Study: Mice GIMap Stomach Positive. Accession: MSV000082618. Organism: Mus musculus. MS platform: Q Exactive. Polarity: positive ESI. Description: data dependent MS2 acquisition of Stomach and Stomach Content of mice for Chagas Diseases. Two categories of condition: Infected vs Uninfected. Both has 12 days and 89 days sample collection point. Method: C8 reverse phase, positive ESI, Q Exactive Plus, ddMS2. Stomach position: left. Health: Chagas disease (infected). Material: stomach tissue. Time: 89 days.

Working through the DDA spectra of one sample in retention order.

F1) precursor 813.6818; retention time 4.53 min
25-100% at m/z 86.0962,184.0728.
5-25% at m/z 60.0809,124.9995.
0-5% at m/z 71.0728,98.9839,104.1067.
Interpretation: Fragments are those of a sphingomyelin. Mass fits SM 42:2;O2, C47H93N2O6P, as [M+H]+.
Fragment ions: 60.0809 C3H10N+; 86.0962 C5H12N+; 98.9839 H4O4P+; 124.9995 C2H6O4P+; 184.0728 C5H15NO4P+

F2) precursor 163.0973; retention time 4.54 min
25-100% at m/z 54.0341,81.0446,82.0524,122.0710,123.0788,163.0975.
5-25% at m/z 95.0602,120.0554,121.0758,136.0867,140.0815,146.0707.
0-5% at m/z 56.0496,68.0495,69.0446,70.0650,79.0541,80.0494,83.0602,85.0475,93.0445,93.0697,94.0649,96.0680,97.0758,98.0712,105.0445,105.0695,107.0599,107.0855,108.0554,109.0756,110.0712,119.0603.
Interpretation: Ion formula C8H11N4+; adduct and structure open.
Fragment ions: 54.0341 C3H4N+; 56.0496 C3H6N+; 68.0495 C4H6N+ loss of C4H5N3; 80.0494 C5H6N+ loss of C3H5N3; 81.0446 C4H5N2+ loss of C4H6N2; 83.0602 C4H7N2+ loss of C4H4N2; 95.0602 C5H7N2+ loss of C3H4N2; 97.0758 C5H9N2+ loss of C3H2N2; 105.0445 C6H5N2+ loss of C2H6N2; 107.0599 C6H7N2+ loss of C2H4N2; 108.0554 C5H6N3+ loss of C3H5N; 120.0554 C6H6N3+ loss of C2H5N; 121.0758 C7H9N2+ loss of CH2N2; 122.0710 C6H8N3+ loss of C2H3N; 123.0788 C6H9N3+•; 136.0867 C7H10N3+ loss of HCN; 146.0707 C8H8N3+ loss of NH3; 163.0975 precursor

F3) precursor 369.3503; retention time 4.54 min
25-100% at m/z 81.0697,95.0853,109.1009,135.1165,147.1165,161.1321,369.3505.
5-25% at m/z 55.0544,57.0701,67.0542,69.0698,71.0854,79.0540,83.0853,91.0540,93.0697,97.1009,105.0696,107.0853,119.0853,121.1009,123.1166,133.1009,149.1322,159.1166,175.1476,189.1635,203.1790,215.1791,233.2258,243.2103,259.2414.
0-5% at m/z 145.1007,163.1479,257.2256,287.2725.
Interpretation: Ion formula C27H45+; adduct and structure open. Class: Steroids and steroid derivatives.
Fragment ions: 55.0544 C4H7+; 57.0701 C4H9+; 67.0542 C5H7+; 69.0698 C5H9+; 71.0854 C5H11+; 79.0540 C6H7+; 81.0697 C6H9+; 83.0853 C6H11+; 91.0540 C7H7+; 93.0697 C7H9+; 95.0853 C7H11+; 97.1009 C7H13+; 105.0696 C8H9+; 107.0853 C8H11+; 109.1009 C8H13+; 119.0853 C9H11+; 121.1009 C9H13+; 123.1166 C9H15+; 133.1009 C10H13+; 135.1165 C10H15+; 145.1007 C11H13+; 147.1165 C11H15+; 149.1322 C11H17+; 159.1166 C12H15+; 161.1321 C12H17+; 163.1479 C12H19+; 175.1476 C13H19+; 189.1635 C14H21+; 203.1790 C15H23+; 215.1791 C16H23+; 233.2258 C17H29+; 243.2103 C18H27+; 257.2256 C19H29+; 259.2414 C19H31+; 287.2725 C21H35+ loss of C6H10; 369.3505 precursor

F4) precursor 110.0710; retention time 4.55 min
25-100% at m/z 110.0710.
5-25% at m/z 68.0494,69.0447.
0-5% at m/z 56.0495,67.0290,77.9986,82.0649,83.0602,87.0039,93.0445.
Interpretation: Ion formula C5H8N3+; adduct and structure open.
Fragment ions: 56.0495 C3H6N+ loss of C2H2N2; 67.0290 C3H3N2+ loss of C2H5N; 68.0494 C4H6N+ loss of CH2N2; 69.0447 C3H5N2+ loss of C2H3N; 83.0602 C4H7N2+ loss of HCN; 93.0445 C5H5N2+ loss of NH3; 110.0710 precursor

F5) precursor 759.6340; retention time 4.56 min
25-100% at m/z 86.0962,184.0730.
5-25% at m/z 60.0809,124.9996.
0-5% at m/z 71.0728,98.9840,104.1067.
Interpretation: Fragments are those of a sphingomyelin. Mass fits SM 38:1;O2, C43H87N2O6P, as [M+H]+. Sum composition; the individual chains are not resolved.
Fragment ions: 60.0809 C3H10N+; 86.0962 C5H12N+; 124.9996 C2H6O4P+; 184.0730 C5H15NO4P+

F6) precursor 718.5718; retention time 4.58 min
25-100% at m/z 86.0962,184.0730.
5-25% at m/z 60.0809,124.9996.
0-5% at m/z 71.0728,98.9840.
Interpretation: Lipid: PC O-32:1 (C40H80NO7P, [M+H]+). Only the total of carbons and double bonds is known.
Fragment ions: 60.0809 C3H10N+; 86.0962 C5H12N+; 124.9996 C2H6O4P+; 184.0730 C5H15NO4P+

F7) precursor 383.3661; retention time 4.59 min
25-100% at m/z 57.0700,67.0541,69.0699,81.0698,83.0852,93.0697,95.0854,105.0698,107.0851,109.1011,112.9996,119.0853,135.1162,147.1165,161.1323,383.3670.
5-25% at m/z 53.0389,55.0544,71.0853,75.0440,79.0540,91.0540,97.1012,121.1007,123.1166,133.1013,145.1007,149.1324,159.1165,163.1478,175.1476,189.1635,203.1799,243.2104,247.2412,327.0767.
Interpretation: Ion formula C28H47+; adduct and structure open.
Fragment ions: 53.0389 C4H5+; 55.0544 C4H7+; 57.0700 C4H9+; 67.0541 C5H7+; 69.0699 C5H9+; 71.0853 C5H11+; 79.0540 C6H7+; 81.0698 C6H9+; 83.0852 C6H11+; 91.0540 C7H7+; 93.0697 C7H9+; 95.0854 C7H11+; 97.1012 C7H13+; 105.0698 C8H9+; 107.0851 C8H11+; 109.1011 C8H13+; 119.0853 C9H11+; 121.1007 C9H13+; 123.1166 C9H15+; 133.1013 C10H13+; 135.1162 C10H15+; 145.1007 C11H13+; 147.1165 C11H15+; 149.1324 C11H17+; 159.1165 C12H15+; 161.1323 C12H17+; 163.1478 C12H19+; 175.1476 C13H19+; 189.1635 C14H21+; 203.1799 C15H23+; 243.2104 C18H27+; 247.2412 C18H31+; 383.3670 precursor
Candidates, with the chance of each: Campesterol, CC(C)C(C)CCC(C)C1CCC2C3CC=C4CC(O)CCC4(C)C3CCC12C as [M+H-H2O]+ 0.26; 6alpha-hydroxycampestanol, CC(C)C(C)CCC(C)C1CCC2C3CC(O)C4CC(O)CCC4(C)C3CCC12C as [M+H-2H2O]+ 0.04; other 0.70

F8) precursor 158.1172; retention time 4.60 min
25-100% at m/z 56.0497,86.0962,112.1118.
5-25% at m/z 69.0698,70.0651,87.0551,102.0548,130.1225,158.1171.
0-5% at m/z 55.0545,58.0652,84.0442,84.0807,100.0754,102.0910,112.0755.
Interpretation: Ion C8H16NO2+, likely [M+H]+ of C8H15NO2; structure open. Class: Carboxylic acids and derivatives.
Fragment ions: 56.0497 C3H6N+; 69.0698 C5H9+ loss of C3H7NO2; 70.0651 C4H8N+ loss of C4H8O2; 86.0962 C5H12N+ loss of C3H4O2; 102.0548 C4H8NO2+ loss of C4H8; 112.0755 C6H10NO+ loss of C2H6O; 112.1118 C7H14N+ loss of CH2O2; 130.1225 C7H16NO+ loss of CO; 158.1171 precursor
Candidates for C8H15NO2 [M+H]+, with the chance of each: 2-(ethenylamino)-4-methylpentanoic acid, C=CNC(CC(C)C)C(=O)O 0.13; 2-methyl-4-(2-methylpropyl)-1,3-oxazolidin-5-one, CC(C)CC1NC(C)OC1=O 0.04; other 0.83

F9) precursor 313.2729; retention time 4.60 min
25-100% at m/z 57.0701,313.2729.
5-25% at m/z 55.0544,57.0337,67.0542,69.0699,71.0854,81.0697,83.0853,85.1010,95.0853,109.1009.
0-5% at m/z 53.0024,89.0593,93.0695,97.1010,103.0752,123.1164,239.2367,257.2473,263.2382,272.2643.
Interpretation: Ion formula C19H37O3+; adduct and structure open. Class: Glycerolipids.
Fragment ions: 53.0024 C3HO+; 55.0544 C4H7+; 57.0337 C3H5O+; 57.0701 C4H9+; 67.0542 C5H7+; 69.0699 C5H9+; 71.0854 C5H11+; 81.0697 C6H9+; 83.0853 C6H11+; 85.1010 C6H13+; 95.0853 C7H11+; 97.1010 C7H13+; 103.0752 C5H11O2+; 109.1009 C8H13+; 123.1164 C9H15+; 239.2367 C16H31O+ loss of C3H6O2; 257.2473 C16H33O2+ loss of C3H4O; 313.2729 precursor

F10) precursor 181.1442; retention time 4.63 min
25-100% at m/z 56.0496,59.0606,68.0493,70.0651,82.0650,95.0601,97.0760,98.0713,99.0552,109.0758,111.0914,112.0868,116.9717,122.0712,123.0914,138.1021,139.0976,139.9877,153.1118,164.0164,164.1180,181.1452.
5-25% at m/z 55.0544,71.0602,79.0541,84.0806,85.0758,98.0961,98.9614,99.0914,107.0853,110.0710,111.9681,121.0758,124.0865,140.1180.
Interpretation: Ion formula C9H17N4+; adduct and structure open.
Fragment ions: 55.0544 C4H7+; 56.0496 C3H6N+; 59.0606 C2H7N2+; 68.0493 C4H6N+; 70.0651 C4H8N+; 71.0602 C3H7N2+; 79.0541 C6H7+; 82.0650 C5H8N+ loss of C4H9N3; 84.0806 C5H10N+ loss of C4H7N3; 85.0758 C4H9N2+ loss of C5H8N2; 95.0601 C5H7N2+ loss of C4H10N2; 97.0760 C5H9N2+ loss of C4H8N2; 98.0713 C4H8N3+ loss of C5H9N; 98.0961 C6H12N+ loss of C3H5N3; 99.0914 C5H11N2+ loss of C4H6N2; 109.0758 C6H9N2+ loss of C3H8N2; 110.0710 C5H8N3+ loss of C4H9N; 111.0914 C6H11N2+ loss of C3H6N2; 112.0868 C5H10N3+ loss of C4H7N; 121.0758 C7H9N2+ loss of C2H8N2; 122.0712 C6H8N3+ loss of C3H9N; 123.0914 C7H11N2+ loss of C2H6N2; 124.0865 C6H10N3+ loss of C3H7N; 138.1021 C7H12N3+ loss of C2H5N; 139.0976 C6H11N4+ loss of C3H6; 140.1180 C7H14N3+ loss of C2H3N; 164.1180 C9H14N3+ loss of NH3; 181.1452 precursor

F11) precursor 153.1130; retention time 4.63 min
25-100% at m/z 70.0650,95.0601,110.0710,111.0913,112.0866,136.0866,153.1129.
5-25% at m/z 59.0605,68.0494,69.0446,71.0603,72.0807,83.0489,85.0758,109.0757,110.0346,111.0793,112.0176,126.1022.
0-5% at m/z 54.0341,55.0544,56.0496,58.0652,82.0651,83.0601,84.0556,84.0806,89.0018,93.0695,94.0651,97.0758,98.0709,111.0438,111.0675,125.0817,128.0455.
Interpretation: Ion formula C7H13N4+; adduct and structure open.
Fragment ions: 59.0605 C2H7N2+ loss of C5H6N2; 68.0494 C4H6N+ loss of C3H7N3; 69.0446 C3H5N2+ loss of C4H8N2; 70.0650 C4H8N+ loss of C3H5N3; 71.0603 C3H7N2+ loss of C4H6N2; 72.0807 C4H10N+ loss of C3H3N3; 83.0601 C4H7N2+ loss of C3H6N2; 85.0758 C4H9N2+ loss of C3H4N2; 95.0601 C5H7N2+ loss of C2H6N2; 109.0757 C6H9N2+ loss of CH4N2; 110.0710 C5H8N3+ loss of C2H5N; 111.0913 C6H11N2+ loss of CH2N2; 112.0866 C5H10N3+ loss of C2H3N; 126.1022 C6H12N3+ loss of HCN; 136.0866 C7H10N3+ loss of NH3; 153.1129 precursor

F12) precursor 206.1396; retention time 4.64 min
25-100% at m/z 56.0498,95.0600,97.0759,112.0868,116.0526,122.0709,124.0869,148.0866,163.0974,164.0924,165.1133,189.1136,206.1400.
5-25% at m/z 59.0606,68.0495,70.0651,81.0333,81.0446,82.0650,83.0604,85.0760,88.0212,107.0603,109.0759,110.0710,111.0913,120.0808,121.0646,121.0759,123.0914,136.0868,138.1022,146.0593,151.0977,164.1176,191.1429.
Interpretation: Best ion formula, uncertain: C10H16N5+.
Fragment ions: 56.0498 C3H6N+; 59.0606 C2H7N2+; 68.0495 C4H6N+; 70.0651 C4H8N+; 81.0446 C4H5N2+; 82.0650 C5H8N+; 83.0604 C4H7N2+; 85.0760 C4H9N2+; 95.0600 C5H7N2+; 97.0759 C5H9N2+; 107.0603 C6H7N2+ loss of C4H9N3; 109.0759 C6H9N2+ loss of C4H7N3; 110.0710 C5H8N3+ loss of C5H8N2; 111.0913 C6H11N2+ loss of C4H5N3; 112.0868 C5H10N3+ loss of C5H6N2; 120.0808 C8H10N+ loss of C2H6N4; 121.0759 C7H9N2+ loss of C3H7N3; 122.0709 C6H8N3+ loss of C4H8N2; 123.0914 C7H11N2+ loss of C3H5N3; 124.0869 C6H10N3+ loss of C4H6N2; 136.0868 C7H10N3+ loss of C3H6N2; 138.1022 C7H12N3+ loss of C3H4N2; 146.0593 C7H6N4+•; 148.0866 C8H10N3+ loss of C2H6N2; 151.0977 C7H11N4+ loss of C3H5N; 163.0974 C8H11N4+ loss of C2H5N; 164.0924 C7H10N5+ loss of C3H6; 164.1176 C9H14N3+ loss of CH2N2; 165.1133 C8H13N4+ loss of C2H3N; 189.1136 C10H13N4+ loss of NH3; 206.1400 precursor
